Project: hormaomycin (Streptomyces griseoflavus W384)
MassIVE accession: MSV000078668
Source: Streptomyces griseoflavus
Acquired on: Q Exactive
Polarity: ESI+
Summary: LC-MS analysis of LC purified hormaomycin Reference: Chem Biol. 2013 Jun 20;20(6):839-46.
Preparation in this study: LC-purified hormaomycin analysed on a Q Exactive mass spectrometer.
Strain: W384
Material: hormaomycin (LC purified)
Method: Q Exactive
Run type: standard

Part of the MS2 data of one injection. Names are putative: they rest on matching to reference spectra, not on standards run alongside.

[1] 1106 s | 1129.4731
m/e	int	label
110.0964	9062	C7H12N+
111.0997	1169
117.0698	1182	C9H9+
134.0961	10000	C9H12N+
135.0994	1609
156.1014	5254	C8H14NO2+
160.1115	2278
189.1380	1235
200.1063	3486	C11H12N4+•
217.1328	2815	C11H15N5+•
224.1636	2529	C8H23ClN5+
245.1274	1134	C9H18ClN6+
373.1854	2207
399.1645	1711
516.1622	1315
517.1653	1177
518.1602	2333
702.2085	1776
Best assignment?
C55H69ClN10O14, [M+H]+: Hormaomycin or an isomer (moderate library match). C1(=O)C(C(C)CC)NC(=O)C(C(C)c2ccccc2)NC(=O)C(CC2CC2[N+](=O)[O-])NC(=O)C(C(C)c2ccccc2)NC(=O)C(NC(=O)C(CC2CC2[N+](=O)[O-])NC(=O)c2ccc(Cl)n2O)C(C)OC(=O)C2CC(C=CC)CN12

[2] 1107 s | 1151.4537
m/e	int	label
110.0965	3516
134.0962	4558	C9H12N+
156.1014	2115
246.1092	2246
484.2189	1661
525.2463	1565
541.2407	6484
542.2446	2335
654.3242	5405
655.3317	1918
769.3876	1793
907.4304	1687
1008.4763	5186
1009.4805	2595
1034.4556	6328
1035.4580	3560
1115.4807	1539	C55H68N10NaO14+
1151.4542	10000	precursor
Annotation?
C55H69ClN10O14, [M+Na]+: Hormaomycin or an isomer (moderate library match). CC=CC1CC2C(=O)OC(C)C(NC(=O)C(CC3CC3[N+](=O)[O-])NC(=O)c3ccc(Cl)n3O)C(=O)NC(C(C)c3ccccc3)C(=O)NC(CC3CC3[N+](=O)[O-])C(=O)NC(C(C)c3ccccc3)C(=O)NC(C(C)CC)C(=O)N2C1

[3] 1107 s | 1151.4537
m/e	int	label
134.0962	2878	C9H12N+
178.0833	2028
246.1090	3391
442.2121	2192
484.2180	2479
541.2405	8701
542.2445	3845
654.3241	6602
655.3285	3584
907.4302	1959
1008.4766	6343
1009.4798	5493
1010.4846	1887
1034.4554	7480
1035.4583	6621
1036.4634	2549
1115.4781	2177
1151.4537	10000	precursor
Best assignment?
Tentative: Hormaomycin (C55H69ClN10O14, [M+Na]+), CC=CC1CC2C(=O)OC(C)C(NC(=O)C(CC3CC3[N+](=O)[O-])NC(=O)c3ccc(Cl)n3O)C(=O)NC(C(C)c3ccccc3)C(=O)NC(CC3CC3[N+](=O)[O-])C(=O)NC(C(C)c3ccccc3)C(=O)NC(C(C)CC)C(=O)N2C1, or a close isomer.
